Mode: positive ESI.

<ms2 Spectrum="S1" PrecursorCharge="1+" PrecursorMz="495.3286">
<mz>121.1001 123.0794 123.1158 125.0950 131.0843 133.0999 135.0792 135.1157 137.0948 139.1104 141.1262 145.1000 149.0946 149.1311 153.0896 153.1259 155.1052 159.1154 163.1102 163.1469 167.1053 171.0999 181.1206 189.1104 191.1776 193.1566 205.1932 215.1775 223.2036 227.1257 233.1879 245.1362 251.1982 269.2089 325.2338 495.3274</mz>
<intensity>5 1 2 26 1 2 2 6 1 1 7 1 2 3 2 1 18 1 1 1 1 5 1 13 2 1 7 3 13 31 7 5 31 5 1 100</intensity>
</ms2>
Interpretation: Precursor ion composition C28H47O7+; no structure assigned. tR 8.8 min.
Assigned peaks: 121.1001 C9H13+ | 123.1158 C9H15+ | 125.0950 C8H13O+ | 133.0999 C10H13+ | 135.0792 C9H11O+ | 135.1157 C10H15+ | 141.1262 C9H17O+ | 149.0946 C10H13O+ | 149.1311 C11H17+ | 153.0896 C9H13O2+ | 153.1259 C10H17O+ | 155.1052 C9H15O2+ | 167.1053 C10H15O2+ | 171.0999 C9H15O3+ | 189.1104 C9H17O4+ | 191.1776 C14H23+ | 205.1932 C15H25+ | 215.1775 C16H23+ | 223.2036 C15H27O+ | 227.1257 C12H19O4+ | 233.1879 C16H25O+ | 245.1362 C12H21O5+ | 251.1982 C16H27O2+ | 269.2089 C16H29O3+ | 495.3274 precursor

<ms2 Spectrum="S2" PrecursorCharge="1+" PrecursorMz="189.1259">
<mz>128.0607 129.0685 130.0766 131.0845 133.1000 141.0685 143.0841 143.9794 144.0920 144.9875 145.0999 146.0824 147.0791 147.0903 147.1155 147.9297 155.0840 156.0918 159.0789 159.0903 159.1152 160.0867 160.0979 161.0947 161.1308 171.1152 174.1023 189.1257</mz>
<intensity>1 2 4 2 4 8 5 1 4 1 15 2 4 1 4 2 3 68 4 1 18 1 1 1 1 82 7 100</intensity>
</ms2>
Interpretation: Ion formula C13H17O+; adduct and structure open. (p = 1.00). tR 8.8 min.
Assigned peaks: 133.1000 C10H13+ (loss of C3H4O) | 141.0685 C11H9+ (loss of C2H8O) | 143.0841 C11H11+ (loss of C2H6O) | 145.0999 C11H13+ (loss of C2H4O) | 147.0791 C10H11O+ (loss of C3H6) | 147.1155 C11H15+ (loss of C2H2O) | 155.0840 C12H11+ (loss of CH6O) | 156.0918 C12H12+• | 159.0789 C11H11O+ (loss of C2H6) | 159.1152 C12H15+ (loss of CH2O) | 171.1152 C13H15+ (loss of H2O) | 189.1257 precursor

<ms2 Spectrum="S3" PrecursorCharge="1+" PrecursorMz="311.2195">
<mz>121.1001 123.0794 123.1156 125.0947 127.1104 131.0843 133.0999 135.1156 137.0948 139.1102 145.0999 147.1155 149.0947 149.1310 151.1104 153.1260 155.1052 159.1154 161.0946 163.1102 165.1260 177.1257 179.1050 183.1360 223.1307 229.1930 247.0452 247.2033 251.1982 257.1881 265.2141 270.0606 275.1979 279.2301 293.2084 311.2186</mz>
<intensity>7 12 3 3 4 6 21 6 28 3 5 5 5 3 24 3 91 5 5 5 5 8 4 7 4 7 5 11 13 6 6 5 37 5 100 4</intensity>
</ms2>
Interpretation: Ion formula C18H31O4+; adduct and structure open. May be an in-source fragment. (p = 1.00). tR 8.9 min.
Assigned peaks: 121.1001 C9H13+ (loss of C9H18O4) | 123.0794 C8H11O+ (loss of C10H20O3) | 127.1104 C8H15O+ (loss of C10H16O3) | 131.0843 C10H11+ (loss of C8H20O4) | 133.0999 C10H13+ (loss of C8H18O4) | 135.1156 C10H15+ (loss of C8H16O4) | 137.0948 C9H13O+ (loss of C9H18O3) | 145.0999 C11H13+ (loss of C7H18O4) | 147.1155 C11H15+ (loss of C7H16O4) | 149.0947 C10H13O+ (loss of C8H18O3) | 151.1104 C10H15O+ (loss of C8H16O3) | 155.1052 C9H15O2+ (loss of C9H16O2) | 159.1154 C12H15+ (loss of C6H16O4) | 161.0946 C11H13O+ (loss of C7H18O3) | 163.1102 C11H15O+ (loss of C7H16O3) | 165.1260 C11H17O+ (loss of C7H14O3) | 177.1257 C12H17O+ (loss of C6H14O3) | 183.1360 C11H19O2+ (loss of C7H12O2) | 223.1307 C13H19O3+ (loss of C5H12O) | 229.1930 C17H25+ (loss of CH6O4) | 247.2033 C17H27O+ (loss of CH2O2 + H2O) | 251.1982 C16H27O2+ (loss of C2H4O2) | 257.1881 C18H25O+ (loss of 3 H2O) | 265.2141 C17H29O2+ (loss of CH2O2) | 275.1979 C18H27O2+ (loss of 2 H2O) | 293.2084 C18H29O3+ (loss of H2O) | 311.2186 precursor

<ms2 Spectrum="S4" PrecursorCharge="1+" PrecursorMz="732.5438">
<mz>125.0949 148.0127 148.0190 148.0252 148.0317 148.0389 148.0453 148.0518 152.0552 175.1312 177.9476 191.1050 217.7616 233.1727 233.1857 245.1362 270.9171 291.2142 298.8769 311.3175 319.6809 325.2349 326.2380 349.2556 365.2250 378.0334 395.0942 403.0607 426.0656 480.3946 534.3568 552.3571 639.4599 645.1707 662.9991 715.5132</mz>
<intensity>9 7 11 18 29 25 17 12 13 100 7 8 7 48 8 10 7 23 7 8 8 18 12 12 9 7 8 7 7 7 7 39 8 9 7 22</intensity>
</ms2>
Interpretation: Unknown. tR 8.9 min.

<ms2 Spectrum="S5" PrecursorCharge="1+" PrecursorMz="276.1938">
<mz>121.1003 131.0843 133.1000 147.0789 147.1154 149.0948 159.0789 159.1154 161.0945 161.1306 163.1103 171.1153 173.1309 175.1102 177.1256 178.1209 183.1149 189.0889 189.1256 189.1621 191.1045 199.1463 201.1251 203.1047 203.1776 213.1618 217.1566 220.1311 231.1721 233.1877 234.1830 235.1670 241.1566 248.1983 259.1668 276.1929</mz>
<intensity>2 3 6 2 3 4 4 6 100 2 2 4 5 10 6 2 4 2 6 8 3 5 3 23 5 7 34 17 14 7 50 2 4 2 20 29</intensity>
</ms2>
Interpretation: Ion formula C17H26NO2+; adduct and structure open. (p = 0.98). tR 8.9 min.
Assigned peaks: 133.1000 C10H13+ (loss of C7H13NO2) | 159.0789 C11H11O+ (loss of C6H15NO) | 159.1154 C12H15+ (loss of C5H11NO2) | 161.0945 C11H13O+ (loss of C6H13NO) | 171.1153 C13H15+ (loss of C4H11NO2) | 173.1309 C13H17+ (loss of C4H9NO2) | 175.1102 C12H15O+ (loss of C5H11NO) | 177.1256 C12H17O+ (loss of C5H9NO) | 183.1149 C14H15+ (loss of C3H11NO2) | 189.1256 C13H17O+ (loss of C4H9NO) | 189.1621 C14H21+ (loss of C3H5NO2) | 199.1463 C15H19+ (loss of C2H7NO2) | 203.1047 C13H15O2+ (loss of C4H11N) | 203.1776 C15H23+ (loss of C2H3NO2) | 213.1618 C16H21+ (loss of CH5NO2) | 217.1566 C15H21O+ (loss of C2H5NO) | 220.1311 C13H18NO2+ (loss of C4H8) | 231.1721 C16H23O+ (loss of CH3NO) | 233.1877 C16H25O+ (loss of HNCO) | 234.1830 C15H24NO+ (loss of C2H2O) | 259.1668 C17H23O2+ (loss of NH3) | 276.1929 precursor

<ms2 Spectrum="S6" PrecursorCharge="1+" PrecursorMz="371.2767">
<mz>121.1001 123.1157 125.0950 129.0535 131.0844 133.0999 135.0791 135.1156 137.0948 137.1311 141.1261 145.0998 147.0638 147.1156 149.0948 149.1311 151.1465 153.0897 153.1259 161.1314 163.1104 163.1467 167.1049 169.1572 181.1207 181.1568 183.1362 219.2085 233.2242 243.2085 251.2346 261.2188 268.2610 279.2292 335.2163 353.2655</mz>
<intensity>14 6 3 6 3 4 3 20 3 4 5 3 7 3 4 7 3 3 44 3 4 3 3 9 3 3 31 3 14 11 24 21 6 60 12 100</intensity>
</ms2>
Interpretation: Ion C21H39O5+, likely [M+H]+ of C21H38O5; structure open. (p = 0.96). tR 8.9 min.
Assigned peaks: 121.1001 C9H13+ | 123.1157 C9H15+ | 129.0535 C6H9O3+ | 135.1156 C10H15+ | 137.1311 C10H17+ | 141.1261 C9H17O+ | 147.0638 C6H11O4+ | 149.0948 C10H13O+ | 149.1311 C11H17+ | 153.1259 C10H17O+ | 163.1104 C11H15O+ | 169.1572 C11H21O+ | 183.1362 C11H19O2+ (loss of C10H20O3) | 233.2242 C17H29+ (loss of C4H10O5) | 243.2085 C18H27+ (loss of C3H12O5) | 251.2346 C17H31O+ (loss of C4H8O4) | 261.2188 C18H29O+ (loss of C3H10O4) | 279.2292 C18H31O2+ (loss of C3H8O3) | 353.2655 C21H37O4+ (loss of H2O)

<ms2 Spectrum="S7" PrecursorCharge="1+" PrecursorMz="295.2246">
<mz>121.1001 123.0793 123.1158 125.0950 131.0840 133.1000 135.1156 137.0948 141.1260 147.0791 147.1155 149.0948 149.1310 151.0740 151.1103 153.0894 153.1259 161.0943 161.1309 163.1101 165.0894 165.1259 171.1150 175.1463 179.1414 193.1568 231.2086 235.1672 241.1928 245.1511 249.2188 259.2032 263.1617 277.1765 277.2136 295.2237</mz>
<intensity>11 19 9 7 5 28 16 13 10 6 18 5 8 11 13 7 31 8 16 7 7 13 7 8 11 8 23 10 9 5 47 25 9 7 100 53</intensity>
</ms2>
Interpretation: Ion formula C18H31O3+; adduct and structure open. (p = 1.00). tR 8.9 min.
Assigned peaks: 121.1001 C9H13+ (loss of C9H18O3) | 123.0793 C8H11O+ (loss of C10H20O2) | 123.1158 C9H15+ (loss of C9H16O3) | 125.0950 C8H13O+ (loss of C10H18O2) | 131.0840 C10H11+ (loss of C8H20O3) | 133.1000 C10H13+ (loss of C8H18O3) | 135.1156 C10H15+ (loss of C8H16O3) | 137.0948 C9H13O+ (loss of C9H18O2) | 141.1260 C9H17O+ (loss of C9H14O2) | 147.0791 C10H11O+ (loss of C8H20O2) | 147.1155 C11H15+ (loss of C7H16O3) | 149.0948 C10H13O+ (loss of C8H18O2) | 149.1310 C11H17+ (loss of C7H14O3) | 151.0740 C9H11O2+ (loss of C9H20O) | 151.1103 C10H15O+ (loss of C8H16O2) | 153.0894 C9H13O2+ (loss of C9H18O) | 153.1259 C10H17O+ (loss of C8H14O2) | 161.0943 C11H13O+ (loss of C7H18O2) | 161.1309 C12H17+ (loss of C6H14O3) | 163.1101 C11H15O+ (loss of C7H16O2) | 165.0894 C10H13O2+ (loss of C8H18O) | 165.1259 C11H17O+ (loss of C7H14O2) | 175.1463 C13H19+ (loss of C5H12O3) | 179.1414 C12H19O+ (loss of C6H12O2) | 193.1568 C13H21O+ (loss of C5H10O2) | 231.2086 C17H27+ (loss of CH2O2 + H2O) | 235.1672 C15H23O2+ (loss of C3H8O) | 241.1928 C18H25+ (loss of 3 H2O) | 249.2188 C17H29O+ (loss of CH2O2) | 259.2032 C18H27O+ (loss of 2 H2O) | 277.2136 C18H29O2+ (loss of H2O) | 295.2237 precursor

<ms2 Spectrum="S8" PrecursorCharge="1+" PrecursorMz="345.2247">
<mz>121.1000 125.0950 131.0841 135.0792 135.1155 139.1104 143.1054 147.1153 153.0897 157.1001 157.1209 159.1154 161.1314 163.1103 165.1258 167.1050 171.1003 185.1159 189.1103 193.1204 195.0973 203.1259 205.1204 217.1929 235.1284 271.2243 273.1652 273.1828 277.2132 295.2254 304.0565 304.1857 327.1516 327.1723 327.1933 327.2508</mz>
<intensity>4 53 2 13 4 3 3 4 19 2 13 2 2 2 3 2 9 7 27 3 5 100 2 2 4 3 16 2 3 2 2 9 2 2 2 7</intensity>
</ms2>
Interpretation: Ion C18H33O6+, likely [M+H]+ of C18H32O6; structure open. (p = 0.98). tR 8.9 min.
Assigned peaks: 125.0950 C8H13O+ | 135.0792 C9H11O+ | 153.0897 C9H13O2+ (loss of C9H20O4) | 157.1209 C9H17O2+ (loss of C9H16O4) | 171.1003 C9H15O3+ (loss of C9H18O3) | 185.1159 C10H17O3+ (loss of C8H16O3) | 189.1103 C9H17O4+ (loss of C9H16O2) | 203.1259 C10H19O4+ (loss of C8H14O2)

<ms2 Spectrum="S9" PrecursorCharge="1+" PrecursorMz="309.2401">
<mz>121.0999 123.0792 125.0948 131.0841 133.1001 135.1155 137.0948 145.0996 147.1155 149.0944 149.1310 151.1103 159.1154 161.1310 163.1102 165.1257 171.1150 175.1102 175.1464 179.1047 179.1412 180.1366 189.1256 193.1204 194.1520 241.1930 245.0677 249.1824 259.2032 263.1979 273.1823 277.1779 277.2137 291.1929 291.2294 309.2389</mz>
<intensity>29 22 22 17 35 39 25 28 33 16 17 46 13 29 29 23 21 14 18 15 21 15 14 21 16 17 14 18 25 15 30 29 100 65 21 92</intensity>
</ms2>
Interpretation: Ion formula C19H33O3+; adduct and structure open. Class: Fatty Acyls. (p = 1.00). tR 8.9 min.
Assigned peaks: 121.0999 C9H13+ (loss of C10H20O3) | 123.0792 C8H11O+ (loss of C11H22O2) | 125.0948 C8H13O+ (loss of C11H20O2) | 131.0841 C10H11+ (loss of C9H22O3) | 133.1001 C10H13+ (loss of C9H20O3) | 135.1155 C10H15+ (loss of C9H18O3) | 137.0948 C9H13O+ (loss of C10H20O2) | 145.0996 C11H13+ (loss of C8H20O3) | 147.1155 C11H15+ (loss of C8H18O3) | 149.0944 C10H13O+ (loss of C9H20O2) | 149.1310 C11H17+ (loss of C8H16O3) | 151.1103 C10H15O+ (loss of C9H18O2) | 159.1154 C12H15+ (loss of C7H18O3) | 161.1310 C12H17+ (loss of C7H16O3) | 163.1102 C11H15O+ (loss of C8H18O2) | 165.1257 C11H17O+ (loss of C8H16O2) | 175.1464 C13H19+ (loss of C6H14O3) | 179.1047 C11H15O2+ (loss of C8H18O) | 179.1412 C12H19O+ (loss of C7H14O2) | 193.1204 C12H17O2+ (loss of C7H16O) | 241.1930 C18H25+ (loss of CH8O3) | 249.1824 C16H25O2+ (loss of C3H8O) | 259.2032 C18H27O+ (loss of CH6O2) | 263.1979 C17H27O2+ (loss of C2H6O) | 277.2137 C18H29O2+ (loss of CH4O) | 291.2294 C19H31O2+ (loss of H2O) | 309.2389 precursor

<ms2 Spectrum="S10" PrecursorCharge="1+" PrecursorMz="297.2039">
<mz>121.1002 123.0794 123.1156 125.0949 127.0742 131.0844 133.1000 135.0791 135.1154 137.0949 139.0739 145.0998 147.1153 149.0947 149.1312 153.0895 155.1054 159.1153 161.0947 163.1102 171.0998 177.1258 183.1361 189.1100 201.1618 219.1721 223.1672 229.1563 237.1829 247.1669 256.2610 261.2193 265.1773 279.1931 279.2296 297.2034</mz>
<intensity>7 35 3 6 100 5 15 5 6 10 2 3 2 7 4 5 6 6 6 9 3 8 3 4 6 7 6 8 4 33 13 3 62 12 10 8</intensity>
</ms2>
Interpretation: Ion formula C17H29O4+; adduct and structure open. (p = 0.96). tR 9.0 min.
Assigned peaks: 121.1002 C9H13+ (loss of C8H16O4) | 123.0794 C8H11O+ (loss of C9H18O3) | 125.0949 C8H13O+ (loss of C9H16O3) | 127.0742 C7H11O2+ (loss of C10H18O2) | 131.0844 C10H11+ (loss of C7H18O4) | 133.1000 C10H13+ (loss of C7H16O4) | 135.0791 C9H11O+ (loss of C8H18O3) | 135.1154 C10H15+ (loss of C7H14O4) | 137.0949 C9H13O+ (loss of C8H16O3) | 149.0947 C10H13O+ (loss of C7H16O3) | 149.1312 C11H17+ (loss of C6H12O4) | 153.0895 C9H13O2+ (loss of C8H16O2) | 155.1054 C9H15O2+ (loss of C8H14O2) | 159.1153 C12H15+ (loss of C5H14O4) | 161.0947 C11H13O+ (loss of C6H16O3) | 163.1102 C11H15O+ (loss of C6H14O3) | 177.1258 C12H17O+ (loss of C5H12O3) | 189.1100 C9H17O4+ (loss of C8H12) | 201.1618 C15H21+ (loss of C2H8O4) | 219.1721 C15H23O+ (loss of C2H6O3) | 223.1672 C14H23O2+ (loss of C3H6O2) | 229.1563 C16H21O+ (loss of CH8O3) | 247.1669 C16H23O2+ (loss of CH6O2) | 265.1773 C16H25O3+ (loss of CH4O) | 279.1931 C17H27O3+ (loss of H2O) | 297.2034 precursor

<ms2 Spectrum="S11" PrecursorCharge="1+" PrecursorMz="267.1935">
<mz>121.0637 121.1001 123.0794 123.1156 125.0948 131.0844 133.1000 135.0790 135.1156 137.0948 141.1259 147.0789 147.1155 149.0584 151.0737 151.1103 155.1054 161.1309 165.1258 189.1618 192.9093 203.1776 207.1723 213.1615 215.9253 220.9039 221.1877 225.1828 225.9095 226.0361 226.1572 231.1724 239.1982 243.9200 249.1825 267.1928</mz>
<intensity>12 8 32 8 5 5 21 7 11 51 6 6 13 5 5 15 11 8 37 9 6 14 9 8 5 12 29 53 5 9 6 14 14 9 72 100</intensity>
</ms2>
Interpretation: Ion formula C16H27O3+; adduct and structure open. (p = 1.00). tR 9.0 min.
Assigned peaks: 121.0637 C8H9O+ (loss of C8H18O2) | 121.1001 C9H13+ (loss of C7H14O3) | 123.0794 C8H11O+ (loss of C8H16O2) | 123.1156 C9H15+ (loss of C7H12O3) | 125.0948 C8H13O+ (loss of C8H14O2) | 131.0844 C10H11+ (loss of C6H16O3) | 133.1000 C10H13+ (loss of C6H14O3) | 135.0790 C9H11O+ (loss of C7H16O2) | 135.1156 C10H15+ (loss of C6H12O3) | 137.0948 C9H13O+ (loss of C7H14O2) | 141.1259 C9H17O+ (loss of C7H10O2) | 147.1155 C11H15+ (loss of C5H12O3) | 151.0737 C9H11O2+ (loss of C7H16O) | 151.1103 C10H15O+ (loss of C6H12O2) | 155.1054 C9H15O2+ (loss of C7H12O) | 161.1309 C12H17+ (loss of C4H10O3) | 165.1258 C11H17O+ (loss of C5H10O2) | 189.1618 C14H21+ (loss of C2H6O3) | 203.1776 C15H23+ (loss of CH2O2 + H2O) | 207.1723 C14H23O+ (loss of C2H4O2) | 213.1615 C16H21+ (loss of 3 H2O) | 221.1877 C15H25O+ (loss of CH2O2) | 225.1828 C14H25O2+ (loss of C2H2O) | 231.1724 C16H23O+ (loss of 2 H2O) | 239.1982 C15H27O2+ (loss of CO) | 249.1825 C16H25O2+ (loss of H2O) | 267.1928 precursor

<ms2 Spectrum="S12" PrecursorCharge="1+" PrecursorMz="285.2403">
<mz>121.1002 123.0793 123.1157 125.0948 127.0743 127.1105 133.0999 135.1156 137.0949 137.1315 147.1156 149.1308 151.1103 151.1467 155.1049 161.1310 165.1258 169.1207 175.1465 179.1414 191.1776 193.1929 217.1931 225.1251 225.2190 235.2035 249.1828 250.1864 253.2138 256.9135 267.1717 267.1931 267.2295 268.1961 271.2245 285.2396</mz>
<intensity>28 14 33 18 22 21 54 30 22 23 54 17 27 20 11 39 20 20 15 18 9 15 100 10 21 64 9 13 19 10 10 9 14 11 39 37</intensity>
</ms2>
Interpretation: Ion formula C17H33O3+; adduct and structure open. (p = 1.00). tR 9.1 min.
Assigned peaks: 121.1002 C9H13+ (loss of C8H20O3) | 123.0793 C8H11O+ (loss of C9H22O2) | 123.1157 C9H15+ (loss of C8H18O3) | 125.0948 C8H13O+ (loss of C9H20O2) | 127.0743 C7H11O2+ (loss of C10H22O) | 127.1105 C8H15O+ (loss of C9H18O2) | 133.0999 C10H13+ (loss of C7H20O3) | 135.1156 C10H15+ (loss of C7H18O3) | 137.0949 C9H13O+ (loss of C8H20O2) | 137.1315 C10H17+ (loss of C7H16O3) | 147.1156 C11H15+ (loss of C6H18O3) | 149.1308 C11H17+ (loss of C6H16O3) | 151.1103 C10H15O+ (loss of C7H18O2) | 151.1467 C11H19+ (loss of C6H14O3) | 155.1049 C9H15O2+ (loss of C8H18O) | 169.1207 C10H17O2+ (loss of C7H16O) | 191.1776 C14H23+ (loss of C3H10O3) | 193.1929 C14H25+ (loss of C3H8O3) | 217.1931 C16H25+ (loss of CH8O3) | 225.2190 C15H29O+ (loss of C2H4O2) | 235.2035 C16H27O+ (loss of CH6O2) | 253.2138 C16H29O2+ (loss of CH4O) | 267.2295 C17H31O2+ (loss of H2O) | 271.2245 C16H31O3+ (loss of CH2) | 285.2396 precursor

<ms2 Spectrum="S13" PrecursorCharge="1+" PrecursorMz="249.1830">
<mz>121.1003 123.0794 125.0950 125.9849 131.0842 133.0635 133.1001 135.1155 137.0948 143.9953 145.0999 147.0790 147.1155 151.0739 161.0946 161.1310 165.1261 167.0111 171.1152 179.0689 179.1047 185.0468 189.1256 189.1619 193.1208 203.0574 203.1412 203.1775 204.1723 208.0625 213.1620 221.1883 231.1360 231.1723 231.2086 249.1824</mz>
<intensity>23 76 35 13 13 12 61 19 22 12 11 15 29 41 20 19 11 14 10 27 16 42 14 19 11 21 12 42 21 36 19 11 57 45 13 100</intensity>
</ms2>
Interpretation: Ion formula C16H25O2+; adduct and structure open. (p = 0.99). tR 9.1 min.
Assigned peaks: 121.1003 C9H13+ (loss of C7H12O2) | 123.0794 C8H11O+ (loss of C8H14O) | 125.0950 C8H13O+ (loss of C8H12O) | 131.0842 C10H11+ (loss of C6H14O2) | 133.0635 C9H9O+ (loss of C7H16O) | 133.1001 C10H13+ (loss of C6H12O2) | 135.1155 C10H15+ (loss of C6H10O2) | 137.0948 C9H13O+ (loss of C7H12O) | 145.0999 C11H13+ (loss of C5H12O2) | 147.0790 C10H11O+ (loss of C6H14O) | 147.1155 C11H15+ (loss of C5H10O2) | 151.0739 C9H11O2+ (loss of C7H14) | 161.0946 C11H13O+ (loss of C5H12O) | 161.1310 C12H17+ (loss of C4H8O2) | 165.1261 C11H17O+ (loss of C5H8O) | 171.1152 C13H15+ (loss of C3H10O2) | 179.1047 C11H15O2+ (loss of C5H10) | 189.1256 C13H17O+ (loss of C3H8O) | 189.1619 C14H21+ (loss of C2H4O2) | 193.1208 C12H17O2+ (loss of C4H8) | 203.1412 C14H19O+ (loss of C2H6O) | 203.1775 C15H23+ (loss of CH2O2) | 213.1620 C16H21+ (loss of 2 H2O) | 221.1883 C15H25O+ (loss of CO) | 231.1723 C16H23O+ (loss of H2O) | 249.1824 precursor

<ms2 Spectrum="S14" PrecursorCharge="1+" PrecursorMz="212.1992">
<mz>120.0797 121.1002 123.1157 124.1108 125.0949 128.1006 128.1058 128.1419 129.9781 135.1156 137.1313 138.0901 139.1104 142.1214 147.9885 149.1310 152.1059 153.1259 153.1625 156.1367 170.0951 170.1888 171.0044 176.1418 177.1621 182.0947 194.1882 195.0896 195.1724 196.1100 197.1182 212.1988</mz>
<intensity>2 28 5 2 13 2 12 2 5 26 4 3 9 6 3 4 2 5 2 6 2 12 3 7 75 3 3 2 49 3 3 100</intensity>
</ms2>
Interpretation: Ion formula C13H26NO+; adduct and structure open. (p = 0.99). tR 9.1 min.
Assigned peaks: 123.1157 C9H15+ (loss of C4H11NO) | 125.0949 C8H13O+ (loss of C5H13N) | 128.1058 C7H14NO+ (loss of C6H12) | 135.1156 C10H15+ (loss of C3H11NO) | 137.1313 C10H17+ (loss of C3H9NO) | 139.1104 C9H15O+ (loss of C4H11N) | 142.1214 C8H16NO+ (loss of C5H10) | 149.1310 C11H17+ (loss of C2H9NO) | 153.1259 C10H17O+ (loss of C3H9N) | 156.1367 C9H18NO+ (loss of C4H8) | 170.1888 C11H24N+ (loss of C2H2O) | 177.1621 C13H21+ (loss of H2O + NH3) | 194.1882 C13H24N+ (loss of H2O) | 195.1724 C13H23O+ (loss of NH3) | 212.1988 precursor

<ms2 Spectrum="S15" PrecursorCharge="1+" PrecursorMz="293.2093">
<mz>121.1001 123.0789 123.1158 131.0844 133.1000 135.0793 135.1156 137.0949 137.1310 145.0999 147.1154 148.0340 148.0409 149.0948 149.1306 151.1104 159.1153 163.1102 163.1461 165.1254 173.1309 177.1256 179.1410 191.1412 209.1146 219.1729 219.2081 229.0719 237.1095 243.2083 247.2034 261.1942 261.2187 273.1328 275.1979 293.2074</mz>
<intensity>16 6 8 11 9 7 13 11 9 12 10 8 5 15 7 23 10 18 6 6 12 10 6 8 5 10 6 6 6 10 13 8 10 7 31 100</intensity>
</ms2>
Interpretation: Ion formula C18H29O3+; adduct and structure open. (p = 0.98). tR 9.1 min.
Assigned peaks: 121.1001 C9H13+ (loss of C9H16O3) | 123.0789 C8H11O+ (loss of C10H18O2) | 123.1158 C9H15+ (loss of C9H14O3) | 131.0844 C10H11+ (loss of C8H18O3) | 133.1000 C10H13+ (loss of C8H16O3) | 135.0793 C9H11O+ (loss of C9H18O2) | 135.1156 C10H15+ (loss of C8H14O3) | 137.0949 C9H13O+ (loss of C9H16O2) | 137.1310 C10H17+ (loss of C8H12O3) | 145.0999 C11H13+ (loss of C7H16O3) | 147.1154 C11H15+ (loss of C7H14O3) | 149.0948 C10H13O+ (loss of C8H16O2) | 149.1306 C11H17+ (loss of C7H12O3) | 151.1104 C10H15O+ (loss of C8H14O2) | 159.1153 C12H15+ (loss of C6H14O3) | 163.1102 C11H15O+ (loss of C7H14O2) | 163.1461 C12H19+ (loss of C6H10O3) | 165.1254 C11H17O+ (loss of C7H12O2) | 173.1309 C13H17+ (loss of C5H12O3) | 177.1256 C12H17O+ (loss of C6H12O2) | 179.1410 C12H19O+ (loss of C6H10O2) | 191.1412 C13H19O+ (loss of C5H10O2) | 209.1146 C12H17O3+ (loss of C6H12) | 219.1729 C15H23O+ (loss of C3H6O2) | 219.2081 C16H27+ (loss of C2H2O3) | 247.2034 C17H27O+ (loss of CH2O2) | 275.1979 C18H27O2+ (loss of H2O) | 293.2074 precursor

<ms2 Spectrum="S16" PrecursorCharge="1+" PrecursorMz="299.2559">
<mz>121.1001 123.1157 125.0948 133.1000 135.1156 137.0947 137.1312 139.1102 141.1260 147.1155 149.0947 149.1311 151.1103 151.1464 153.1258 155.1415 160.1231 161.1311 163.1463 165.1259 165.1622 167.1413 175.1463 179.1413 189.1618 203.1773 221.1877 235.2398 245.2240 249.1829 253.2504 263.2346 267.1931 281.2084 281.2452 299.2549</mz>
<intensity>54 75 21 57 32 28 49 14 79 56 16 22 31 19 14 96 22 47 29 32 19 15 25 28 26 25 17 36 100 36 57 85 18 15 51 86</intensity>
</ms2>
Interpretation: Ion formula C18H35O3+; adduct and structure open. (p = 0.99). tR 9.2 min.
Assigned peaks: 121.1001 C9H13+ (loss of C9H22O3) | 123.1157 C9H15+ (loss of C9H20O3) | 125.0948 C8H13O+ (loss of C10H22O2) | 133.1000 C10H13+ (loss of C8H22O3) | 135.1156 C10H15+ (loss of C8H20O3) | 137.0947 C9H13O+ (loss of C9H22O2) | 137.1312 C10H17+ (loss of C8H18O3) | 139.1102 C9H15O+ (loss of C9H20O2) | 141.1260 C9H17O+ (loss of C9H18O2) | 147.1155 C11H15+ (loss of C7H20O3) | 149.0947 C10H13O+ (loss of C8H22O2) | 149.1311 C11H17+ (loss of C7H18O3) | 151.1103 C10H15O+ (loss of C8H20O2) | 151.1464 C11H19+ (loss of C7H16O3) | 153.1258 C10H17O+ (loss of C8H18O2) | 155.1415 C10H19O+ (loss of C8H16O2) | 160.1231 C12H16+• | 161.1311 C12H17+ (loss of C6H18O3) | 163.1463 C12H19+ (loss of C6H16O3) | 165.1622 C12H21+ (loss of C6H14O3) | 167.1413 C11H19O+ (loss of C7H16O2) | 203.1773 C15H23+ (loss of C3H12O3) | 221.1877 C15H25O+ (loss of C3H10O2) | 235.2398 C17H31+ (loss of CH2O2 + H2O) | 245.2240 C18H29+ (loss of 3 H2O) | 253.2504 C17H33O+ (loss of CH2O2) | 263.2346 C18H31O+ (loss of 2 H2O) | 281.2452 C18H33O2+ (loss of H2O) | 299.2549 precursor

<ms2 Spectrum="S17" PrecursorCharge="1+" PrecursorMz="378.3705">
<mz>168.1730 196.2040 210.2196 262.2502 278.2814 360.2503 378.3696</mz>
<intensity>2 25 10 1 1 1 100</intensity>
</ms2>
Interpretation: C25H48NO+ fits the precursor and fragments; [M+H]+ of C25H47NO. Structure not assigned. tR 9.2 min.
Assigned peaks: 168.1730 C11H22N+ | 196.2040 C13H26N+ (loss of C12H22O) | 210.2196 C14H28N+ (loss of C11H20O) | 378.3696 precursor

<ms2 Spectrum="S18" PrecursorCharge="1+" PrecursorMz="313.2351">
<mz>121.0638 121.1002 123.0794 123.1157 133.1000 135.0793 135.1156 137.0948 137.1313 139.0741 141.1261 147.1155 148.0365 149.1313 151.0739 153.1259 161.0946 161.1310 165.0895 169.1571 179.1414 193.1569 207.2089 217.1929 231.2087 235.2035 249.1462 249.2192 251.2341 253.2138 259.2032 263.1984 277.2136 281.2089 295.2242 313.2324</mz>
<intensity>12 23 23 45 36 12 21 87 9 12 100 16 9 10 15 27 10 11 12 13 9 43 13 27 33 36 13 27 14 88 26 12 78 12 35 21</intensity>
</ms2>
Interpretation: Ion formula C18H33O4+; adduct and structure open. (p = 1.00). tR 9.2 min.
Assigned peaks: 121.0638 C8H9O+ (loss of C10H24O3) | 121.1002 C9H13+ (loss of C9H20O4) | 123.0794 C8H11O+ (loss of C10H22O3) | 123.1157 C9H15+ (loss of C9H18O4) | 133.1000 C10H13+ (loss of C8H20O4) | 135.0793 C9H11O+ (loss of C9H22O3) | 135.1156 C10H15+ (loss of C8H18O4) | 137.0948 C9H13O+ (loss of C9H20O3) | 137.1313 C10H17+ (loss of C8H16O4) | 139.0741 C8H11O2+ (loss of C10H22O2) | 141.1261 C9H17O+ (loss of C9H16O3) | 147.1155 C11H15+ (loss of C7H18O4) | 149.1313 C11H17+ (loss of C7H16O4) | 151.0739 C9H11O2+ (loss of C9H22O2) | 153.1259 C10H17O+ (loss of C8H16O3) | 161.0946 C11H13O+ (loss of C7H20O3) | 161.1310 C12H17+ (loss of C6H16O4) | 165.0895 C10H13O2+ (loss of C8H20O2) | 169.1571 C11H21O+ (loss of C7H12O3) | 179.1414 C12H19O+ (loss of C6H14O3) | 193.1569 C13H21O+ (loss of C5H12O3) | 207.2089 C15H27+ (loss of C3H6O4) | 217.1929 C16H25+ (loss of C2H8O4) | 231.2087 C17H27+ (loss of CH6O4) | 235.2035 C16H27O+ (loss of C2H6O3) | 249.2192 C17H29O+ (loss of CH2O2 + H2O) | 251.2341 C17H31O+ (loss of CH2O3) | 253.2138 C16H29O2+ (loss of C2H4O2) | 259.2032 C18H27O+ (loss of 3 H2O) | 263.1984 C17H27O2+ (loss of CH6O2) | 277.2136 C18H29O2+ (loss of 2 H2O) | 281.2089 C17H29O3+ (loss of CH4O) | 295.2242 C18H31O3+ (loss of H2O) | 313.2324 precursor

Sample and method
Instrument: Orbitrap Fusion
Study design: Interlaboratory comparison of LC-MS profiling of marine dissolved organic matter and algal extracts. Samples include algal extract alone, a marine DOM matrix, and mixtures of algal extract with the matrix at different proportions.
Preparation in this study: Positive mode LC-MS/MS on an Orbitrap Fusion; MS2 acquisition.
Method: positive mode, MS2, Orbitrap Fusion
Title: DOM Interlab-LCMS 2021 - lab20
